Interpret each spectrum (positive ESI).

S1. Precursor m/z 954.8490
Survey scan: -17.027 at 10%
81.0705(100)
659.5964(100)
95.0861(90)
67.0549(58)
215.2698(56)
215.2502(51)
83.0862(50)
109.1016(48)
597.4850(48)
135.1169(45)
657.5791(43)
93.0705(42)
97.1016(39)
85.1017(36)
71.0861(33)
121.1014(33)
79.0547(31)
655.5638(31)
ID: Ion formula probably C61H112NO6+. tR 15.4 min.
Fragment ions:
67.0549: C5H7+
71.0861: C5H11+
79.0547: C6H7+
81.0705: C6H9+
83.0862: C6H11+
85.1017: C6H13+
93.0705: C7H9+
95.0861: C7H11+
97.1016: C7H13+
109.1016: C8H13+
121.1014: C9H13+
135.1169: C10H15+

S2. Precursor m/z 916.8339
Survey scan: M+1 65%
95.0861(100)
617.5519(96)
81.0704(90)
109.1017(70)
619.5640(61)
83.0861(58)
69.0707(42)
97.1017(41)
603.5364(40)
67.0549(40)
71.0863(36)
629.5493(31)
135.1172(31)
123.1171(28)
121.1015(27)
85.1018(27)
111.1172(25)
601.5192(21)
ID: Lipid: TG 55:3 (C58H106O6, [M+NH4]+). Only the total of carbons and double bonds is known. tR 15.5 min.
Fragment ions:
67.0549: C5H7+
69.0707: C5H9+
71.0863: C5H11+
81.0704: C6H9+
83.0861: C6H11+
85.1018: C6H13+
95.0861: C7H11+
97.1017: C7H13+
109.1017: C8H13+
111.1172: C8H15+
121.1015: C9H13+
123.1171: C9H15+
135.1172: C10H15+
603.5364: C39H71O4+
617.5519: C40H73O4+

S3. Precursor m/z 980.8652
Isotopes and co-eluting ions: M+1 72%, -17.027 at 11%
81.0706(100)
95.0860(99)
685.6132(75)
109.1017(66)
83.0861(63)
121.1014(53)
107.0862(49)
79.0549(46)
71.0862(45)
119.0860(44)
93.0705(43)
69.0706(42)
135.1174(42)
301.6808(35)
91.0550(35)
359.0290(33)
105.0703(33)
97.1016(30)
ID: The ion is C63H114NO6+. Confidence 0.93. tR 15.5 min.
Fragment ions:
69.0706: C5H9+
71.0862: C5H11+
79.0549: C6H7+
81.0706: C6H9+
83.0861: C6H11+
91.0550: C7H7+
93.0705: C7H9+
95.0860: C7H11+
97.1016: C7H13+
105.0703: C8H9+
107.0862: C8H11+
109.1017: C8H13+
119.0860: C9H11+
121.1014: C9H13+
135.1174: C10H15+

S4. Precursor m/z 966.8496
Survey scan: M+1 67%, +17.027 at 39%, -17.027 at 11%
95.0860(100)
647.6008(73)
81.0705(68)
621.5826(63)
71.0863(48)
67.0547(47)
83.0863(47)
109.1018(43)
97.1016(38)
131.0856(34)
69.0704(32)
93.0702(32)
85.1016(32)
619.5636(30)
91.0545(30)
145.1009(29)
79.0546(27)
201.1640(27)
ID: Likely formula C62H108O6 ([M+NH4]+, ion C62H112NO6+). Likely class: Glycerolipids. Confidence 0.97. tR 15.5 min.
Fragment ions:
67.0547: C5H7+
69.0704: C5H9+
71.0863: C5H11+
79.0546: C6H7+
81.0705: C6H9+
83.0863: C6H11+
85.1016: C6H13+
91.0545: C7H7+
93.0702: C7H9+
95.0860: C7H11+
97.1016: C7H13+
109.1018: C8H13+
131.0856: C10H11+
145.1009: C11H13+
201.1640: C15H21+
621.5826: C40H77O4+
647.6008: C42H79O4+

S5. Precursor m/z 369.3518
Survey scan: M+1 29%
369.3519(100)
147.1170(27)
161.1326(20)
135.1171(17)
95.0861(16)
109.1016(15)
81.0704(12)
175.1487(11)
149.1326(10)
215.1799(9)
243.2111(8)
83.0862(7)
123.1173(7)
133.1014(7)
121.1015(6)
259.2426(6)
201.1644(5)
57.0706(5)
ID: The ion is C27H45+. Likely class: Steroids and steroid derivatives. Confidence 1.00. tR 15.5 min.
Fragment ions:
57.0706: C4H9+
81.0704: C6H9+
83.0862: C6H11+
95.0861: C7H11+
109.1016: C8H13+
121.1015: C9H13+
123.1173: C9H15+
133.1014: C10H13+
135.1171: C10H15+
147.1170: C11H15+
149.1326: C11H17+
161.1326: C12H17+
175.1487: C13H19+
201.1644: C15H21+
215.1799: C16H23+
243.2111: C18H27+
259.2426: C19H31+
369.3519: C27H45+ precursor

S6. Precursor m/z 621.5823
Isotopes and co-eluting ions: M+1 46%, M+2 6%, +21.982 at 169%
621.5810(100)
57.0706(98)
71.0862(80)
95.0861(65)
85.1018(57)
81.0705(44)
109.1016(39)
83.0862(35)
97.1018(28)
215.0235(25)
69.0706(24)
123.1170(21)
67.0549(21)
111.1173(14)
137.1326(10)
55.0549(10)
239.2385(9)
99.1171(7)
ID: The ion is C40H77O4+. Confidence 1.00. tR 15.6 min.
Fragment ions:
55.0549: C4H7+
57.0706: C4H9+
67.0549: C5H7+
69.0706: C5H9+
71.0862: C5H11+
81.0705: C6H9+
83.0862: C6H11+
85.1018: C6H13+
95.0861: C7H11+
97.1018: C7H13+
99.1171: C7H15+
109.1016: C8H13+
111.1173: C8H15+
123.1170: C9H15+
137.1326: C10H17+
239.2385: C16H31O+
621.5810: C40H77O4+ precursor

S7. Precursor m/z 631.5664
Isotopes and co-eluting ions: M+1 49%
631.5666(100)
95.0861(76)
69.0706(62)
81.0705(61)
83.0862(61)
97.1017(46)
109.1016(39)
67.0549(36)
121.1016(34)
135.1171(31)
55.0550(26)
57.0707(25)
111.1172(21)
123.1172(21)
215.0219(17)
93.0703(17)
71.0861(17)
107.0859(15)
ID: The ion is C41H75O4+. Confidence 0.99. tR 15.6 min.
Fragment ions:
55.0550: C4H7+
57.0707: C4H9+
67.0549: C5H7+
69.0706: C5H9+
71.0861: C5H11+
81.0705: C6H9+
83.0862: C6H11+
93.0703: C7H9+
95.0861: C7H11+
97.1017: C7H13+
107.0859: C8H11+
109.1016: C8H13+
111.1172: C8H15+
121.1016: C9H13+
123.1172: C9H15+
135.1171: C10H15+
631.5666: C41H75O4+ precursor

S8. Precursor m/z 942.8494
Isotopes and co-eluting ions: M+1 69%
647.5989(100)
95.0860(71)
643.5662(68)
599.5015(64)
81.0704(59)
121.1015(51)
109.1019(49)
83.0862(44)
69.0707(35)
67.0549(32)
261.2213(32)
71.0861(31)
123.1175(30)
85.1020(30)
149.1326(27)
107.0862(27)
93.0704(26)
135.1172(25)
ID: Likely formula C60H108O6 ([M+NH4]+, ion C60H112NO6+). Confidence 0.96. tR 15.6 min.
Fragment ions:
67.0549: C5H7+
69.0707: C5H9+
71.0861: C5H11+
81.0704: C6H9+
83.0862: C6H11+
85.1020: C6H13+
93.0704: C7H9+
95.0860: C7H11+
107.0862: C8H11+
109.1019: C8H13+
121.1015: C9H13+
123.1175: C9H15+
135.1172: C10H15+
149.1326: C11H17+
647.5989: C42H79O4+

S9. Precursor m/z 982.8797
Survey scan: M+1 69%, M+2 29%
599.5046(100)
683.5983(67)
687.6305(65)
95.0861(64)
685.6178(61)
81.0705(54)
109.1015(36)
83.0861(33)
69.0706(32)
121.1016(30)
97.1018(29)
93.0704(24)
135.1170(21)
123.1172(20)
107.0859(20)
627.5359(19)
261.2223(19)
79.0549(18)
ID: triacylglycerol; TG 60:5; C63H112O6; [M+NH4]+. tR 15.7 min.
Fragment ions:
69.0706: C5H9+
79.0549: C6H7+
81.0705: C6H9+
83.0861: C6H11+
93.0704: C7H9+
95.0861: C7H11+
97.1018: C7H13+
107.0859: C8H11+
109.1015: C8H13+
121.1016: C9H13+
123.1172: C9H15+
135.1170: C10H15+
261.2223: C18H29O+
599.5046: C39H67O4+
627.5359: C41H71O4+
683.5983: C45H79O4+
685.6178: C45H81O4+
687.6305: C45H83O4+

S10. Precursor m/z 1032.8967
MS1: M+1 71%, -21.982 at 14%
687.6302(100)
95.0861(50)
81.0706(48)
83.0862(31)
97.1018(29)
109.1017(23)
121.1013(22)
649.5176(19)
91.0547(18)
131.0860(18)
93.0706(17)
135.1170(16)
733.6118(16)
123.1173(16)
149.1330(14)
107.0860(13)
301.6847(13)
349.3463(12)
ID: Ion formula probably C67H118NO6+. tR 15.7 min.
Fragment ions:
81.0706: C6H9+
83.0862: C6H11+
91.0547: C7H7+
93.0706: C7H9+
95.0861: C7H11+
97.1018: C7H13+
107.0860: C8H11+
109.1017: C8H13+
121.1013: C9H13+
123.1173: C9H15+
131.0860: C10H11+
135.1170: C10H15+
149.1330: C11H17+
687.6302: C45H83O4+

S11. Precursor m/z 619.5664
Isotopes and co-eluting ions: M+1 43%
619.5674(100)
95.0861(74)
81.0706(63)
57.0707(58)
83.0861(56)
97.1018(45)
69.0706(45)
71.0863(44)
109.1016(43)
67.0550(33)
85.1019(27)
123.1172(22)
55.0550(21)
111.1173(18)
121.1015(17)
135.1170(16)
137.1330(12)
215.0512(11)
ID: The ion is C40H75O4+. Confidence 0.96. tR 15.8 min.
Fragment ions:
55.0550: C4H7+
57.0707: C4H9+
67.0550: C5H7+
69.0706: C5H9+
71.0863: C5H11+
81.0706: C6H9+
83.0861: C6H11+
85.1019: C6H13+
95.0861: C7H11+
97.1018: C7H13+
109.1016: C8H13+
111.1173: C8H15+
121.1015: C9H13+
123.1172: C9H15+
135.1170: C10H15+
137.1330: C10H17+
619.5674: C40H75O4+ precursor

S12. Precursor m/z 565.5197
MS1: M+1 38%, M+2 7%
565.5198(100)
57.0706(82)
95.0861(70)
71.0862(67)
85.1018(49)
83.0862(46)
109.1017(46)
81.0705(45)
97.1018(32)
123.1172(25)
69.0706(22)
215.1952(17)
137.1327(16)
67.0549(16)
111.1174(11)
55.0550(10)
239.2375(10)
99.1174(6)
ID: The ion is C36H69O4+. Confidence 0.93. tR 15.8 min.
Fragment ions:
55.0550: C4H7+
57.0706: C4H9+
67.0549: C5H7+
69.0706: C5H9+
71.0862: C5H11+
81.0705: C6H9+
83.0862: C6H11+
85.1018: C6H13+
95.0861: C7H11+
97.1018: C7H13+
99.1174: C7H15+
109.1017: C8H13+
111.1174: C8H15+
123.1172: C9H15+
137.1327: C10H17+
239.2375: C16H31O+
565.5198: C36H69O4+ precursor

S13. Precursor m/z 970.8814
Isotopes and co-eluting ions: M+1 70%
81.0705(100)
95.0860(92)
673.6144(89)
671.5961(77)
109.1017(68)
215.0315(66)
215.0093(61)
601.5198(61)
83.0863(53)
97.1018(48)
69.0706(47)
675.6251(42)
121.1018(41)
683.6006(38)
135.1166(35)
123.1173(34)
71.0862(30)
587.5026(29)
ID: triacylglycerol; TG 59:4; C62H112O6; [M+NH4]+. tR 15.8 min.
Fragment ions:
69.0706: C5H9+
71.0862: C5H11+
81.0705: C6H9+
83.0863: C6H11+
95.0860: C7H11+
97.1018: C7H13+
109.1017: C8H13+
121.1018: C9H13+
123.1173: C9H15+
135.1166: C10H15+
601.5198: C39H69O4+
673.6144: C44H81O4+
683.6006: C45H79O4+

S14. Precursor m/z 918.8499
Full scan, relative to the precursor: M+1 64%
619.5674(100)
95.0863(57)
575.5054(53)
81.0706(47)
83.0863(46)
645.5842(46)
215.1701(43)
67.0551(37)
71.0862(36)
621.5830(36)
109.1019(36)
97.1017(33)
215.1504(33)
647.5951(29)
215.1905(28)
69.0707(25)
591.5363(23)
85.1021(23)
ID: [M+NH4]+ of TG 55:2, C58H108O6 (rule-based lipid annotation). tR 15.9 min.
Fragment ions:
67.0551: C5H7+
69.0707: C5H9+
71.0862: C5H11+
81.0706: C6H9+
83.0863: C6H11+
85.1021: C6H13+
95.0863: C7H11+
97.1017: C7H13+
109.1019: C8H13+
575.5054: C37H67O4+
591.5363: C38H71O4+
619.5674: C40H75O4+
621.5830: C40H77O4+
645.5842: C42H77O4+

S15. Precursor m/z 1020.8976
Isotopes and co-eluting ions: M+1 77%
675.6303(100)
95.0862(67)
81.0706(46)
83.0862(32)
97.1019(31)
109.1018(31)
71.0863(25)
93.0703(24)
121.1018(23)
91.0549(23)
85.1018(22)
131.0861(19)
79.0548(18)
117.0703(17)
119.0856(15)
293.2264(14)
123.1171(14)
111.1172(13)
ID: Likely formula C66H114O6 ([M+NH4]+, ion C66H118NO6+). Likely class: Glycerolipids. Confidence 0.97. tR 15.9 min.
Fragment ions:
71.0863: C5H11+
79.0548: C6H7+
81.0706: C6H9+
83.0862: C6H11+
85.1018: C6H13+
91.0549: C7H7+
93.0703: C7H9+
95.0862: C7H11+
97.1019: C7H13+
109.1018: C8H13+
111.1172: C8H15+
117.0703: C9H9+
119.0856: C9H11+
121.1018: C9H13+
123.1171: C9H15+
131.0861: C10H11+
675.6303: C44H83O4+

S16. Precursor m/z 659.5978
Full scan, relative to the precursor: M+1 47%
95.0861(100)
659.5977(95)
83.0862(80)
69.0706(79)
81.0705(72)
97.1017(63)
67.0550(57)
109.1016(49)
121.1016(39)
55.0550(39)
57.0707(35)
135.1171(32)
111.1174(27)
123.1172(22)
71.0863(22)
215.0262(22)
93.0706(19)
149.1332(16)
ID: The ion is C43H79O4+. Confidence 0.95. tR 16.0 min.
Fragment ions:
55.0550: C4H7+
57.0707: C4H9+
67.0550: C5H7+
69.0706: C5H9+
71.0863: C5H11+
81.0705: C6H9+
83.0862: C6H11+
93.0706: C7H9+
95.0861: C7H11+
97.1017: C7H13+
109.1016: C8H13+
111.1174: C8H15+
121.1016: C9H13+
123.1172: C9H15+
135.1171: C10H15+
149.1332: C11H17+
659.5977: C43H79O4+ precursor

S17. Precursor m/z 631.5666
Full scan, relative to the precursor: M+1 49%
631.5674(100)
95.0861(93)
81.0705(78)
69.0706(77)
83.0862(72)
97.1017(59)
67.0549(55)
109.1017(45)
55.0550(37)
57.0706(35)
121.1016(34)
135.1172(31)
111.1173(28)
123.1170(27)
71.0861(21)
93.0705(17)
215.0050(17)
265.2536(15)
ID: Ion formula probably C41H75O4+. tR 16.0 min.
Fragment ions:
55.0550: C4H7+
57.0706: C4H9+
67.0549: C5H7+
69.0706: C5H9+
71.0861: C5H11+
81.0705: C6H9+
83.0862: C6H11+
93.0705: C7H9+
95.0861: C7H11+
97.1017: C7H13+
109.1017: C8H13+
111.1173: C8H15+
121.1016: C9H13+
123.1170: C9H15+
135.1172: C10H15+
265.2536: C18H33O+
631.5674: C41H75O4+ precursor

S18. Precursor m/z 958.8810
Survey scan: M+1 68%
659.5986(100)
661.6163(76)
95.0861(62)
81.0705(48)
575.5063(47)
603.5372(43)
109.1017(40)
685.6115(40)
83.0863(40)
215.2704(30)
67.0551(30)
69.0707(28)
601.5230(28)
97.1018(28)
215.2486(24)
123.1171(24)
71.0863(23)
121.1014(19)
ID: Level 3: TG 58:3 | C61H112O6 | [M+NH4]+. tR 16.0 min.
Fragment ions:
67.0551: C5H7+
69.0707: C5H9+
71.0863: C5H11+
81.0705: C6H9+
83.0863: C6H11+
95.0861: C7H11+
97.1018: C7H13+
109.1017: C8H13+
121.1014: C9H13+
123.1171: C9H15+
575.5063: C37H67O4+
601.5230: C39H69O4+
603.5372: C39H71O4+
659.5986: C43H79O4+
661.6163: C43H81O4+

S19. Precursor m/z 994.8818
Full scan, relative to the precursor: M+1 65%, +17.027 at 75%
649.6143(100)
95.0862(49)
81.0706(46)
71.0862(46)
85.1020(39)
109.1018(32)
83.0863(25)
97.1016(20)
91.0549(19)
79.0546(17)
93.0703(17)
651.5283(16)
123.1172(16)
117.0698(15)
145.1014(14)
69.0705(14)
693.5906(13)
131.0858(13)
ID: Likely formula C64H112O6 ([M+NH4]+, ion C64H116NO6+). Confidence 0.98. tR 16.1 min.
Fragment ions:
69.0705: C5H9+
71.0862: C5H11+
79.0546: C6H7+
81.0706: C6H9+
83.0863: C6H11+
85.1020: C6H13+
91.0549: C7H7+
93.0703: C7H9+
95.0862: C7H11+
97.1016: C7H13+
109.1018: C8H13+
117.0698: C9H9+
123.1172: C9H15+
131.0858: C10H11+
145.1014: C11H13+
649.6143: C42H81O4+

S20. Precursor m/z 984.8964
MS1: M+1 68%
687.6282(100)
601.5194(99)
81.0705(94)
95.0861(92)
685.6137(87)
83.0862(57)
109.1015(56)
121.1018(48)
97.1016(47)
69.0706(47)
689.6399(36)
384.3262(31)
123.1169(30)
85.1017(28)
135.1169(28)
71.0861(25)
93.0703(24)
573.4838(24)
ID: Lipid: TG 60:4 (C63H114O6, [M+NH4]+). tR 16.1 min.
Fragment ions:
69.0706: C5H9+
71.0861: C5H11+
81.0705: C6H9+
83.0862: C6H11+
85.1017: C6H13+
93.0703: C7H9+
95.0861: C7H11+
97.1016: C7H13+
109.1015: C8H13+
121.1018: C9H13+
123.1169: C9H15+
135.1169: C10H15+
685.6137: C45H81O4+

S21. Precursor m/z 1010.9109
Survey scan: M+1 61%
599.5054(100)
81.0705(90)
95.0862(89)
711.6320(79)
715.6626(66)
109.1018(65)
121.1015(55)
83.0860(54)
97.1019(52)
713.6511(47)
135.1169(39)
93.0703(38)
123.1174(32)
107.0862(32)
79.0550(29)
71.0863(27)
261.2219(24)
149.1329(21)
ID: [M+NH4]+ of TG 62:5, C65H116O6 (rule-based lipid annotation). Only the total of carbons and double bonds is known. tR 16.1 min.
Fragment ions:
71.0863: C5H11+
79.0550: C6H7+
81.0705: C6H9+
83.0860: C6H11+
93.0703: C7H9+
95.0862: C7H11+
97.1019: C7H13+
107.0862: C8H11+
109.1018: C8H13+
121.1015: C9H13+
123.1174: C9H15+
135.1169: C10H15+
149.1329: C11H17+
261.2219: C18H29O+
599.5054: C39H67O4+
711.6320: C47H83O4+
715.6626: C47H87O4+

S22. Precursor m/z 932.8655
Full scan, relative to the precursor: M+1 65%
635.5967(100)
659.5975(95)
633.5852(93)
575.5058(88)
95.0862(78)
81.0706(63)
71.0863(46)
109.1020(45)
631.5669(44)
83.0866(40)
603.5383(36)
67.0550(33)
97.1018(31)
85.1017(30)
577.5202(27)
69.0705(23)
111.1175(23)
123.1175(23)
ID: Lipid: TG 56:2 (C59H110O6, [M+NH4]+). tR 16.1 min.
Fragment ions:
67.0550: C5H7+
69.0705: C5H9+
71.0863: C5H11+
81.0706: C6H9+
83.0866: C6H11+
85.1017: C6H13+
95.0862: C7H11+
97.1018: C7H13+
109.1020: C8H13+
111.1175: C8H15+
123.1175: C9H15+
575.5058: C37H67O4+
577.5202: C37H69O4+
603.5383: C39H71O4+
631.5669: C41H75O4+
633.5852: C41H77O4+

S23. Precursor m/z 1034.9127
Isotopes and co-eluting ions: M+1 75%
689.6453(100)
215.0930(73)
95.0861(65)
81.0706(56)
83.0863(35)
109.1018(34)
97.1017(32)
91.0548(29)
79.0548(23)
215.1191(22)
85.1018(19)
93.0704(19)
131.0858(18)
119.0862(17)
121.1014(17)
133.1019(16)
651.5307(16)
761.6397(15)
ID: Likely formula C67H116O6 ([M+NH4]+, ion C67H120NO6+). Confidence 0.95. tR 16.1 min.
Fragment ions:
79.0548: C6H7+
81.0706: C6H9+
83.0863: C6H11+
85.1018: C6H13+
91.0548: C7H7+
93.0704: C7H9+
95.0861: C7H11+
97.1017: C7H13+
109.1018: C8H13+
119.0862: C9H11+
121.1014: C9H13+
131.0858: C10H11+
133.1019: C10H13+
215.0930: C10H15O5+
689.6453: C45H85O4+

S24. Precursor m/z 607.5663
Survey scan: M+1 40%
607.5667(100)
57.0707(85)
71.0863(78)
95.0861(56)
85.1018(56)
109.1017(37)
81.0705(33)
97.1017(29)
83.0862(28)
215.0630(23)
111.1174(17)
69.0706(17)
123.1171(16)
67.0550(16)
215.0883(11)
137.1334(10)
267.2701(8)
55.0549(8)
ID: The ion is C39H75O4+. Confidence 1.00. tR 16.2 min.
Fragment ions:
55.0549: C4H7+
57.0707: C4H9+
67.0550: C5H7+
69.0706: C5H9+
71.0863: C5H11+
81.0705: C6H9+
83.0862: C6H11+
85.1018: C6H13+
95.0861: C7H11+
97.1017: C7H13+
109.1017: C8H13+
111.1174: C8H15+
123.1171: C9H15+
137.1334: C10H17+
267.2701: C18H35O+
607.5667: C39H75O4+ precursor

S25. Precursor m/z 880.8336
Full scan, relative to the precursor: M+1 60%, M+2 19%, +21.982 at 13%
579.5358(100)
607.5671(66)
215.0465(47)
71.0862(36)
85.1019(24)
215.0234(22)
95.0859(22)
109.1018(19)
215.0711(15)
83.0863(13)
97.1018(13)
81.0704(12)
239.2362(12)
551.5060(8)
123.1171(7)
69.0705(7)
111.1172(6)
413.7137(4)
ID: triacylglycerol; TG 52:0; C55H106O6; [M+NH4]+. tR 16.2 min.
Fragment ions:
69.0705: C5H9+
71.0862: C5H11+
81.0704: C6H9+
83.0863: C6H11+
85.1019: C6H13+
95.0859: C7H11+
97.1018: C7H13+
109.1018: C8H13+
111.1172: C8H15+
123.1171: C9H15+
551.5060: C35H67O4+
579.5358: C37H71O4+
607.5671: C39H75O4+

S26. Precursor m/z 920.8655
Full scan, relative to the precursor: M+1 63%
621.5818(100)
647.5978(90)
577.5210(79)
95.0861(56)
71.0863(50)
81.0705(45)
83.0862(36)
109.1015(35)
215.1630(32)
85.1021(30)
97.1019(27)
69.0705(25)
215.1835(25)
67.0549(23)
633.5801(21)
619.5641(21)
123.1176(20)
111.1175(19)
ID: [M+NH4]+ of TG 55:1, C58H110O6 (rule-based lipid annotation). Sum composition; the individual chains are not resolved. tR 16.3 min.
Fragment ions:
67.0549: C5H7+
69.0705: C5H9+
71.0863: C5H11+
81.0705: C6H9+
83.0862: C6H11+
85.1021: C6H13+
95.0861: C7H11+
97.1019: C7H13+
109.1015: C8H13+
111.1175: C8H15+
123.1176: C9H15+
577.5210: C37H69O4+
647.5978: C42H79O4+

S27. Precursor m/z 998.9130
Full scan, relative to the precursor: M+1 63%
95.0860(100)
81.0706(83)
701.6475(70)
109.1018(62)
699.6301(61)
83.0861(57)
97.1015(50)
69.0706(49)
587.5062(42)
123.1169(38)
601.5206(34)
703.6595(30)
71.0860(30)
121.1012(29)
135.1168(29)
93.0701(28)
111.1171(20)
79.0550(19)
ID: Lipid: TG 61:4 (C64H116O6, [M+NH4]+). tR 16.3 min.
Fragment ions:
69.0706: C5H9+
71.0860: C5H11+
79.0550: C6H7+
81.0706: C6H9+
83.0861: C6H11+
93.0701: C7H9+
95.0860: C7H11+
97.1015: C7H13+
109.1018: C8H13+
111.1171: C8H15+
121.1012: C9H13+
123.1169: C9H15+
135.1168: C10H15+
587.5062: C38H67O4+
601.5206: C39H69O4+
699.6301: C46H83O4+
701.6475: C46H85O4+

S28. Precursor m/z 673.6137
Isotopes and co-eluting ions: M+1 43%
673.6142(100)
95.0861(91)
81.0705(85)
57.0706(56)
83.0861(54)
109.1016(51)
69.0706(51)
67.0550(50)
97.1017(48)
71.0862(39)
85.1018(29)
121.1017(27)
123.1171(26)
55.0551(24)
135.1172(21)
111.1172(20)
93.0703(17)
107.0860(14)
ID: Ion formula probably C44H81O4+. tR 16.3 min.
Fragment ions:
55.0551: C4H7+
57.0706: C4H9+
67.0550: C5H7+
69.0706: C5H9+
71.0862: C5H11+
81.0705: C6H9+
83.0861: C6H11+
85.1018: C6H13+
93.0703: C7H9+
95.0861: C7H11+
97.1017: C7H13+
107.0860: C8H11+
109.1016: C8H13+
111.1172: C8H15+
121.1017: C9H13+
123.1171: C9H15+
135.1172: C10H15+
673.6142: C44H81O4+ precursor

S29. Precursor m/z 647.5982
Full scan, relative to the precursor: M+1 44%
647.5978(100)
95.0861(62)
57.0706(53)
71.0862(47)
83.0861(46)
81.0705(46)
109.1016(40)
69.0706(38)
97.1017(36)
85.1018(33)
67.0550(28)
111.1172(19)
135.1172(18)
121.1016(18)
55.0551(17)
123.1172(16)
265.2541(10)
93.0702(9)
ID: Ion formula probably C42H79O4+. Confidence 0.72. tR 16.3 min.
Fragment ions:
55.0551: C4H7+
57.0706: C4H9+
67.0550: C5H7+
69.0706: C5H9+
71.0862: C5H11+
81.0705: C6H9+
83.0861: C6H11+
85.1018: C6H13+
93.0702: C7H9+
95.0861: C7H11+
97.1017: C7H13+
109.1016: C8H13+
111.1172: C8H15+
121.1016: C9H13+
123.1172: C9H15+
135.1172: C10H15+
265.2541: C18H33O+
647.5978: C42H79O4+ precursor

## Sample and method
Organism: Danio rerio
Mass spectrometer: Thermo Q Exactive HF-X Orbitrap
Sample metadata: genotype: tango2 mutant; time: 4 weeks; method: reversed phase C18, positive/negative switching, lipidomics; material: muscle; chromatography: Reversed phase; ACQUITY UPLC BEH C18 (100 x 2.1mm,1.7um)
Study: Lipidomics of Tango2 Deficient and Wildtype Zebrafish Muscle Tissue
